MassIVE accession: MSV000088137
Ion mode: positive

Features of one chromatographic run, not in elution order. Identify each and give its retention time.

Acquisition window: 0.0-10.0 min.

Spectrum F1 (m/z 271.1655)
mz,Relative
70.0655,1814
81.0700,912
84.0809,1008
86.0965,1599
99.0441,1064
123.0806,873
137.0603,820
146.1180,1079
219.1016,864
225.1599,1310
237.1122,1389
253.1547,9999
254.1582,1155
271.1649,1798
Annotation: Best ion formula, uncertain: C13H23N2O4+. It comes off at 2.3 min.

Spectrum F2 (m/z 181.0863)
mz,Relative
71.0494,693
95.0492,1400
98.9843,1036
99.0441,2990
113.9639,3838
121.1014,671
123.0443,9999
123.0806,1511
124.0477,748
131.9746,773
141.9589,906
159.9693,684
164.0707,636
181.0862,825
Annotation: Composition C10H13O3+; not identified further. It comes off at 3.0 min.

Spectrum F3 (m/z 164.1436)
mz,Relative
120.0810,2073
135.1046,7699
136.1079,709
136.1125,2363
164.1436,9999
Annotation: C11H18N+; most likely C11H17N as [M+H]+. No structure assigned. Likely class: Benzene and substituted derivatives. It comes off at 2.3 min.
Candidates for C11H17N [M+H]+, with the chance of each: N,N-diethyl-3-methylaniline, CCN(CC)c1cccc(C)c1: 0.48; N,N-diethyl-4-methylaniline, CCN(CC)c1ccc(C)cc1: 0.04; not listed: 0.48

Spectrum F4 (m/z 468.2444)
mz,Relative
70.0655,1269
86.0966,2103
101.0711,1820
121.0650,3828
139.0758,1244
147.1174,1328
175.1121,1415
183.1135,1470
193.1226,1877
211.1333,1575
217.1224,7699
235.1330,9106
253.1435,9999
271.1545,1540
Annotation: Composition C20H38NO11+; not identified further. It comes off at 2.8 min.

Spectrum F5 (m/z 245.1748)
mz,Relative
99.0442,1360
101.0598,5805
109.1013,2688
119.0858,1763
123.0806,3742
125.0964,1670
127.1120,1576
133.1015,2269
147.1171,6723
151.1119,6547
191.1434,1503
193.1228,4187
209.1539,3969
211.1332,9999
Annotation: C13H25O4+; most likely C13H24O4 as [M+H]+. No structure assigned. It comes off at 2.7 min.

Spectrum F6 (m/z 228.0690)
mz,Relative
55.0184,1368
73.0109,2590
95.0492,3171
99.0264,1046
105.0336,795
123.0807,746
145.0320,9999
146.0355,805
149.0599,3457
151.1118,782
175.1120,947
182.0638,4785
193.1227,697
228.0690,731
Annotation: Best ion formula, uncertain: C10H14NO3S+. It comes off at 3.3 min.
Candidates for C10H13NO3S [M+H]+, with the chance of each: C=CCSCC(NC(=O)C#CC)C(=O)O (in silico): 0.11; not listed: 0.89

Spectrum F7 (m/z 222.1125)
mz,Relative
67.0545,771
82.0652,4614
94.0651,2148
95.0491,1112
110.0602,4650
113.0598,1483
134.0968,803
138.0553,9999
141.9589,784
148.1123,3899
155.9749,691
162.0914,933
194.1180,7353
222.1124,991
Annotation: C12H16NO3+; most likely C12H15NO3 as [M+H]+. No structure assigned. It comes off at 3.3 min.
Candidates for C12H15NO3 [M+H]+, with the chance of each: CCC(C)C1C(=O)OCc2ccc(C=O)n21: 0.42; Cc1ccc(C=O)n1C1C(=O)OC(C)C1C (in silico): 0.03; not listed: 0.55

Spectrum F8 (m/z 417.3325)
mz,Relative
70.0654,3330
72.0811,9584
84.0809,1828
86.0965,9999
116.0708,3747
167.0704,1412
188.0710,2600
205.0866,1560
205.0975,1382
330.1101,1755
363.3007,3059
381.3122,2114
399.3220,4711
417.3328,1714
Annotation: Best ion formula, uncertain: C22H45N2O5+. It comes off at 2.6 min.

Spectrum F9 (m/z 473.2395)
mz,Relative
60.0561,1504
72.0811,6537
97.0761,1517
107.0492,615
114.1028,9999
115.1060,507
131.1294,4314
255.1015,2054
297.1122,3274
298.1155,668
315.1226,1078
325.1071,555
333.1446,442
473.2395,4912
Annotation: C24H33N4O6+; most likely C24H32N4O6 as [M+H]+. No structure assigned. It comes off at 2.8 min.

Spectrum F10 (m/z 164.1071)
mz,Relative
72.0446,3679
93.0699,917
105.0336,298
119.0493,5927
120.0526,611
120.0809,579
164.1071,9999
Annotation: C10H14NO+; most likely C10H13NO as [M+H]+. No structure assigned. It comes off at 3.2 min.

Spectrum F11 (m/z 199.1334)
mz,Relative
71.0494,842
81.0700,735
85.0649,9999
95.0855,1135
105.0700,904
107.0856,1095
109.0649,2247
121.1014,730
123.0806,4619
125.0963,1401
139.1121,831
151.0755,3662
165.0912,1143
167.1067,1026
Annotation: C11H19O3+; most likely C11H18O3 as [M+H]+. No structure assigned. It comes off at 2.6 min.

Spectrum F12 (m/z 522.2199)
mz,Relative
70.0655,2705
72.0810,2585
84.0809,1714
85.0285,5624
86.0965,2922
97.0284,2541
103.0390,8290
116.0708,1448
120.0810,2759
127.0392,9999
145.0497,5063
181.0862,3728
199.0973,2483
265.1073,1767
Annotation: Composition C22H36NO13+; not identified further. It comes off at 2.4 min.

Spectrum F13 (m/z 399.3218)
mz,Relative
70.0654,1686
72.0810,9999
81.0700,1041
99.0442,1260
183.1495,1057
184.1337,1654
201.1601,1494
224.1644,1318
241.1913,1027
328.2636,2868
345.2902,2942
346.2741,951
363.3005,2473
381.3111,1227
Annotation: C22H43N2O4+; most likely C22H42N2O4 as [M+H]+. No structure assigned. It comes off at 3.3 min.

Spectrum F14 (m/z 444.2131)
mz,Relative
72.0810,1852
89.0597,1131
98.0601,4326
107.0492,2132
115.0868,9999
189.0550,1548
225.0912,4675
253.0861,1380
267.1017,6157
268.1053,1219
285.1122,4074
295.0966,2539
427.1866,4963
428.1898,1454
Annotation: Best ion formula, uncertain: C23H30N3O6+. It comes off at 3.1 min.

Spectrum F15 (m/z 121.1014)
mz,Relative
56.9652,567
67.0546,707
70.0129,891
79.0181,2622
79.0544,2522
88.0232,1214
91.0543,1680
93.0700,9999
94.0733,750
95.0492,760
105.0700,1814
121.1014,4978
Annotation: Composition C9H13+; not identified further. It comes off at 2.6 min.

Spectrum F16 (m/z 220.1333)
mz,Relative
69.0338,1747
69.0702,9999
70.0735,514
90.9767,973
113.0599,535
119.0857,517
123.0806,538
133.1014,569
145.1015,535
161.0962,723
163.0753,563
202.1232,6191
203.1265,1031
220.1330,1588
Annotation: Composition C13H18NO2+; not identified further. It comes off at 3.5 min.

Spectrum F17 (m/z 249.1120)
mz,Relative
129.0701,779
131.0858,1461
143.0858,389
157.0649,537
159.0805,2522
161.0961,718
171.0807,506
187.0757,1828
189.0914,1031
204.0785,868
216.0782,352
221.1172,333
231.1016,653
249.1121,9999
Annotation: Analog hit: 1-[3-hydroxy-2-(2-hydroxypropan-2-yl)-2,3-dihydro-1-benzofuran-5-yl]ethanone | CC(=O)c1ccc2c(c1)C(O)C(C(C)(C)O)O2 | [M+H-H2O]+ | delta +30.0106 | +CH2O. That gives C14H17O4+. The scaffold is a hypothesis. It comes off at 2.6 min.

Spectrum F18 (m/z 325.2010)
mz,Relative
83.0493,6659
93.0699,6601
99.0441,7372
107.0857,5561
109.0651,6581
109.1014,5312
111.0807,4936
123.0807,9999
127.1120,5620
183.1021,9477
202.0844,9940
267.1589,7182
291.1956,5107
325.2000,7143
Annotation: Composition C18H29O5+; not identified further. It comes off at 3.6 min.

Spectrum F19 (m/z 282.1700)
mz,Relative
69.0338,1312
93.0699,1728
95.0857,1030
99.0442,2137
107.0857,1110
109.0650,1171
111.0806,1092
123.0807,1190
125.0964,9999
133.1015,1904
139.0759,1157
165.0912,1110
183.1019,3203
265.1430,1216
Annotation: C15H24NO4+; most likely C15H20O4 as [M+NH4]+. No structure assigned. It comes off at 3.5 min.

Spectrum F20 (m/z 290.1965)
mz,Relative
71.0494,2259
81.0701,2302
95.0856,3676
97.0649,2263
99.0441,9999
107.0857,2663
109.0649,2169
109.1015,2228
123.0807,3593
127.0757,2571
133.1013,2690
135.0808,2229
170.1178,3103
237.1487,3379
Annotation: Composition C14H28NO5+; not identified further. It comes off at 3.1 min.

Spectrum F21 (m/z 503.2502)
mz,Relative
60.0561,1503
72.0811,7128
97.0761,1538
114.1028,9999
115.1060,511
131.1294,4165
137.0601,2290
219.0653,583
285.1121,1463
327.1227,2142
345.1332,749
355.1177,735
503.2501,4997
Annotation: C25H35N4O7+; most likely C25H34N4O7 as [M+H]+. No structure assigned. It comes off at 2.9 min.

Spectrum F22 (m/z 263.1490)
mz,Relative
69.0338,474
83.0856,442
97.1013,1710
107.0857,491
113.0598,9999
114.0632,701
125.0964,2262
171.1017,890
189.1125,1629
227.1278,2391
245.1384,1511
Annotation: C12H23O6+; most likely C12H22O6 as [M+H]+. No structure assigned. It comes off at 3.0 min.

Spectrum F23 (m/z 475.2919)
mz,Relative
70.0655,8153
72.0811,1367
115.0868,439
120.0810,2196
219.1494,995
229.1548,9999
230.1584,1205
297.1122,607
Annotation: C25H39N4O5+; most likely C25H38N4O5 as [M+H]+. No structure assigned. Likely class: Polypeptides. It comes off at 3.1 min.
Candidates for C25H38N4O5 [M+H]+, with the chance of each: CCC(C)C(NC(=O)C1CCCN1C(=O)C(Cc1ccccc1)NC(=O)C(N)C(C)C)C(=O)O (in silico): 0.08; CC(C)CC(NC(=O)C1CCCN1C(=O)C(Cc1ccccc1)NC(=O)C(N)C(C)C)C(=O)O (in silico): 0.07; not listed: 0.85

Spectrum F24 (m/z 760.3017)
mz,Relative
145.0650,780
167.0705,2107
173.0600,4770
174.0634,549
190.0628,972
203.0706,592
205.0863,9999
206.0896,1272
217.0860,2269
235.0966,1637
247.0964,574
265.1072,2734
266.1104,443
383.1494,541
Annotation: C34H46O18, seen as [M+NH4]+. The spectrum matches Eleutheroside E, COc1cc(C2OCC3C(c4cc(OC)c(OC5OC(CO)C(O)C(O)C5O)c(OC)c4)OCC23)cc(OC)c1OC1OC(CO)C(O)C(O)C1O (MSI level 2). Isomers are not excluded. It comes off at 2.6 min.

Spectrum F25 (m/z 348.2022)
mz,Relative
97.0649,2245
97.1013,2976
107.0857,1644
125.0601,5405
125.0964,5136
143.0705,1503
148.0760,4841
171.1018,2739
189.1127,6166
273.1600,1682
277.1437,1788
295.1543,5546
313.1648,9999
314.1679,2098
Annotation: Composition C16H30NO7+; not identified further. It comes off at 3.5 min.

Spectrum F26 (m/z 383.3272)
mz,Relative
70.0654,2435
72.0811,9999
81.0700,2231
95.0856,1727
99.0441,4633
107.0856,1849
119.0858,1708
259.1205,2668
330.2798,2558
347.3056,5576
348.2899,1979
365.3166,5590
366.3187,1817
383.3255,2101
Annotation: Best ion formula, uncertain: C22H43N2O3+. It comes off at 3.6 min.

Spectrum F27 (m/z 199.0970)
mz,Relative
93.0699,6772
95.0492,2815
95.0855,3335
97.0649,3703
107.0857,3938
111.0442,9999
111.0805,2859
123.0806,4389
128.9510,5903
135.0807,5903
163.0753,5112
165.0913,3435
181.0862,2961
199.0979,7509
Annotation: Composition C10H15O4+; not identified further. It comes off at 2.8 min.

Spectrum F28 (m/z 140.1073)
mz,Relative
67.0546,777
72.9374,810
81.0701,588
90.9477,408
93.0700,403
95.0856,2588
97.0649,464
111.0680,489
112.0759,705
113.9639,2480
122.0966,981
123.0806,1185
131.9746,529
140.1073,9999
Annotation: Composition C8H14NO+; not identified further. It comes off at 2.8 min.

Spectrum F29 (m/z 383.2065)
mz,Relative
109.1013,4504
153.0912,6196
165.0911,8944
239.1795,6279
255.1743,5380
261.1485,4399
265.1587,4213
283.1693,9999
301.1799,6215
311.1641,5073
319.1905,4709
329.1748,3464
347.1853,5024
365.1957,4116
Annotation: Precursor ion composition C20H31O7+; no structure assigned. It comes off at 2.6 min.
